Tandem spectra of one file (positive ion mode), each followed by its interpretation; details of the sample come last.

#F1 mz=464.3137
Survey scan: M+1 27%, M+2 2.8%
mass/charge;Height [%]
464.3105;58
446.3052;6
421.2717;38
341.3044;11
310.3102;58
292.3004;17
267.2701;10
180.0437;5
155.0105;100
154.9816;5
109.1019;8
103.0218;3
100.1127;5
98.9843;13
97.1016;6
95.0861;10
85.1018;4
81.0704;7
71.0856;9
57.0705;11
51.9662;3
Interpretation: No confident match or formula. RT 16.3 min. Energy setting: 32.

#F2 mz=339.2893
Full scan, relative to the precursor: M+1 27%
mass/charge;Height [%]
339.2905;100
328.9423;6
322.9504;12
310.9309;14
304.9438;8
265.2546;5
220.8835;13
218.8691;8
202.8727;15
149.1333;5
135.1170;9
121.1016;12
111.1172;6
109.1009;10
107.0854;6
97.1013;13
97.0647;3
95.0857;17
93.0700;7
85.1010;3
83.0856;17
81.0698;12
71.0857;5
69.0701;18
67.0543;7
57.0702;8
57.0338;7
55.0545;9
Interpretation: The ion is C21H39O3+. Likely class: Glycerolipids. RT 16.3 min. Energy setting: 32.

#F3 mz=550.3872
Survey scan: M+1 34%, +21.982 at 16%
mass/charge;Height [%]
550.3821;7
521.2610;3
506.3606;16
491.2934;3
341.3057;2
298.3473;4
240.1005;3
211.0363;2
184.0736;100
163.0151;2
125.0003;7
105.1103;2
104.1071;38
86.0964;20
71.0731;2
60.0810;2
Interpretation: Main product ions: 184.0736 C5H15NO4P+, 104.1071 C5H14NO+, 86.0964 C5H12N+. Lipid: LPC 20:1 (C28H56NO7P, [M+H]+). RT 16.3 min. Energy setting: 32.

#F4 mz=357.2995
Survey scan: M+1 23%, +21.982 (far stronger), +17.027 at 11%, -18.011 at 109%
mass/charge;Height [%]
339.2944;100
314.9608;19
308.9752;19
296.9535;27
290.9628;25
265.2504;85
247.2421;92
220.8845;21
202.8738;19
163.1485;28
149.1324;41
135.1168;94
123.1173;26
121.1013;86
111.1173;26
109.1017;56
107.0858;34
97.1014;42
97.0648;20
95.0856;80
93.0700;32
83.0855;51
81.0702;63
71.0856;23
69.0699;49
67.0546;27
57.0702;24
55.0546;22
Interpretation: Assigned ions: 247.2421 C18H31+, 135.1168 C10H15+, 121.1013 C9H13+. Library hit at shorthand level: MG 18:1 | C21H40O4 | [M+H]+. RT 16.3 min. Energy setting: 32.

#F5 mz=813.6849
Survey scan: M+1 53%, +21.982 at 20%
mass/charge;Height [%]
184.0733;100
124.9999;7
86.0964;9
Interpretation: SM 42:2;O2, C47H93N2O6P, [M+H]+; sphingomyelin by its class-specific fragments. RT 16.3 min. Energy setting: 32.

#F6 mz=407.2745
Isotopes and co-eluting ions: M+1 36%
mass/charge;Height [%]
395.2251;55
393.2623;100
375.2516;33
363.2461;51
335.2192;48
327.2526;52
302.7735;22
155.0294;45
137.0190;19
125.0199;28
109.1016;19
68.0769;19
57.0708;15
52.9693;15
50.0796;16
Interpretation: No annotation. RT 16.2 min. Energy setting: 32.

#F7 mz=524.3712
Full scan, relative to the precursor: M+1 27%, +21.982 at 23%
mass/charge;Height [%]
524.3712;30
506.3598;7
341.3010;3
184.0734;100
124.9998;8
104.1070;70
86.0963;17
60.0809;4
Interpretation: Fragment formulas: 184.0734 C5H15NO4P+, 104.1070 C5H14NO+, 86.0963 C5H12N+. lysophosphatidylcholine; LPC 18:0; C26H54NO7P; [M+H]+. RT 16.3 min. Energy setting: 32.

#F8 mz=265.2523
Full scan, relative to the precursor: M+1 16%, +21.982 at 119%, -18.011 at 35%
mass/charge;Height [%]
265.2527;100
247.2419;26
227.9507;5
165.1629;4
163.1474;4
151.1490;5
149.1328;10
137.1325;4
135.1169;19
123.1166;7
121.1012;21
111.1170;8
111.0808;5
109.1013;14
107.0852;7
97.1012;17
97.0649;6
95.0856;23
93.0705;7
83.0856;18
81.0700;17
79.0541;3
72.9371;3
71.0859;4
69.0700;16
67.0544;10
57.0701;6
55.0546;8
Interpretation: The ion is C18H33O+. RT 16.3 min. Energy setting: 32.

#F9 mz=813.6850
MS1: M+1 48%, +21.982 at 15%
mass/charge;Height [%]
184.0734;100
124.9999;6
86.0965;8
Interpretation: Fragment formulas: 184.0734 C5H15NO4P+, 86.0965 C5H12N+. [M+H]+ of SM 42:2;O2, C47H93N2O6P. RT 16.2 min. Energy setting: 32.

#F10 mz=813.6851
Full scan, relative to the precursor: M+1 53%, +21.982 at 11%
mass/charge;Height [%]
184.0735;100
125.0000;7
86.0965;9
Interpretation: Main product ions: 184.0735 C5H15NO4P+, 125.0000 C2H6O4P+, 86.0965 C5H12N+. Lipid: SM 42:2;O2 (C47H93N2O6P, [M+H]+). RT 16.4 min. Energy setting: 32.

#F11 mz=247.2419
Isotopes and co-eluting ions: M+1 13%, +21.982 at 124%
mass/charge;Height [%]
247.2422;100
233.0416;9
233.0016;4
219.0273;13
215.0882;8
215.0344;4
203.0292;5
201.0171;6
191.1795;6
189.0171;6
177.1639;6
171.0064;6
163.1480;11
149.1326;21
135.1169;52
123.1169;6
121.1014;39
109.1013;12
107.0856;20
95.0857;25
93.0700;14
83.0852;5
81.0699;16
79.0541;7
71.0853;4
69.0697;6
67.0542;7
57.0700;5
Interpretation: Main product ions: 135.1169 C10H15+, 121.1014 C9H13+, 95.0857 C7H11+. The ion is C18H31+. RT 16.3 min. Energy setting: 32.

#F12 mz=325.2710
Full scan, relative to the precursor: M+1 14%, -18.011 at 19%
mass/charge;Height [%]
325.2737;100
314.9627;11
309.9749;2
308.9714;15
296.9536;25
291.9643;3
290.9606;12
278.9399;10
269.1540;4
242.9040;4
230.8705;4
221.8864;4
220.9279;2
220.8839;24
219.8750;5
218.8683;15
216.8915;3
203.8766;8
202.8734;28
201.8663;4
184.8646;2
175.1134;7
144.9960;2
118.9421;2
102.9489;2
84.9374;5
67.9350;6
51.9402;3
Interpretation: No annotation. RT 16.4 min. Energy setting: 32.

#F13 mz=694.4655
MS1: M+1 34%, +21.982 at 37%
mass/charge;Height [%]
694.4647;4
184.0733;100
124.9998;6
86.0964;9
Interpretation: [M]+ of PC 27:1;O2, C35H69NO10P. RT 16.3 min. Energy setting: 32.

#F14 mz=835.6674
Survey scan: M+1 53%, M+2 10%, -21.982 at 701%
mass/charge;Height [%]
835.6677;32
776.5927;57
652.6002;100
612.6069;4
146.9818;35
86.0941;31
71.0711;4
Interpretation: Fragments: 776.5927 C44H84NNaO6P+, 652.6002 C42H79NNaO2+. [M+Na]+ of SM 42:2;O2, C47H93N2O6P. RT 16.2 min. Energy setting: 32.

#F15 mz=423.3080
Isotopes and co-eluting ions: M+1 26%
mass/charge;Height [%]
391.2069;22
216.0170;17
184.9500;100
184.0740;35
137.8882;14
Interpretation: Not annotated. RT 16.3 min. Energy setting: 32.

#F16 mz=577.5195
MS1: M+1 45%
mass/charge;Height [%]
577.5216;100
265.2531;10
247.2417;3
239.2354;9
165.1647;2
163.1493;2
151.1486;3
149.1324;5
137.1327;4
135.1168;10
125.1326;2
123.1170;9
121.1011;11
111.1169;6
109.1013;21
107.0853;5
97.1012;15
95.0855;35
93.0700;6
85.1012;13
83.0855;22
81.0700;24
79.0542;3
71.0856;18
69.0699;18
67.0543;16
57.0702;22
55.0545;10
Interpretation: Fragment formulas: 95.0855 C7H11+, 83.0855 C6H11+, 81.0700 C6H9+, 57.0702 C4H9+. Ion formula probably C37H69O4+. RT 16.4 min. Energy setting: 32.

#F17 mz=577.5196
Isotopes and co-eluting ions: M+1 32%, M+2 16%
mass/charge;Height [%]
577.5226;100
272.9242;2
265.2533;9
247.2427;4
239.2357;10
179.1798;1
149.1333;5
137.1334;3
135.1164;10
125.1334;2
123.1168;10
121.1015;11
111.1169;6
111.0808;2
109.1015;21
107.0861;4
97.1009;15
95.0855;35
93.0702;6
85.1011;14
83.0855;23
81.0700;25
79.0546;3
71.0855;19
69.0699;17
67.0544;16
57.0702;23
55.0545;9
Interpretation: Fragments: 109.1015 C8H13+, 95.0855 C7H11+, 83.0855 C6H11+, 81.0700 C6H9+, 71.0855 C5H11+, 57.0702 C4H9+. Ion formula probably C37H69O4+. RT 16.3 min. Energy setting: 32.

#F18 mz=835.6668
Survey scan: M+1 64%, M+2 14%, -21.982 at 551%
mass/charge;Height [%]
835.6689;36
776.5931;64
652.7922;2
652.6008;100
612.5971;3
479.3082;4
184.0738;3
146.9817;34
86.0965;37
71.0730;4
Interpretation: [M+Na]+ of SM 42:2;O2, C47H93N2O6P. RT 16.4 min. Energy setting: 32.

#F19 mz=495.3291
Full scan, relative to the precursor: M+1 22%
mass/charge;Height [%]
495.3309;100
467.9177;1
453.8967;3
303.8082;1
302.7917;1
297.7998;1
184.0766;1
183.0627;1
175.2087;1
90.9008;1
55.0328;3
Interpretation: Not annotated. RT 16.4 min. Energy setting: 32.

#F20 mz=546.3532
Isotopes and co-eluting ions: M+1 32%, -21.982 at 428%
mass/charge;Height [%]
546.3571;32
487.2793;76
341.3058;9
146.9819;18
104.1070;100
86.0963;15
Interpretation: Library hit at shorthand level: LPC 18:0 | C26H54NO7P | [M+Na]+. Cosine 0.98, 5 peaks. RT 16.3 min. Energy setting: 32.

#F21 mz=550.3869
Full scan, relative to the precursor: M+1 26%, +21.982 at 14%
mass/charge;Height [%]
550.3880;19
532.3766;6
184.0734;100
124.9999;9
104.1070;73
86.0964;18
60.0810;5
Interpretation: Lipid: LPC 20:1 (C28H56NO7P, [M+H]+). RT 16.4 min. Energy setting: 32.

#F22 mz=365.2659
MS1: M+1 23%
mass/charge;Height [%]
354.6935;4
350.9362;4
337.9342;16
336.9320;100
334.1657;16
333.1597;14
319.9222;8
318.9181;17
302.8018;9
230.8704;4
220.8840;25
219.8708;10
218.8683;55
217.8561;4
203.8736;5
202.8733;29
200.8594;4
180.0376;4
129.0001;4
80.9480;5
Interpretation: Unassigned. RT 16.4 min. Energy setting: 32.

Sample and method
MS platform: Thermo Q Exactive HF-X Orbitrap
Preparation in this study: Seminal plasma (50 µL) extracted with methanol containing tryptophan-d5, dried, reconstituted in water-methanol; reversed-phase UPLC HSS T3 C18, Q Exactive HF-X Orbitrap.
Run type: pooled QC
Sample: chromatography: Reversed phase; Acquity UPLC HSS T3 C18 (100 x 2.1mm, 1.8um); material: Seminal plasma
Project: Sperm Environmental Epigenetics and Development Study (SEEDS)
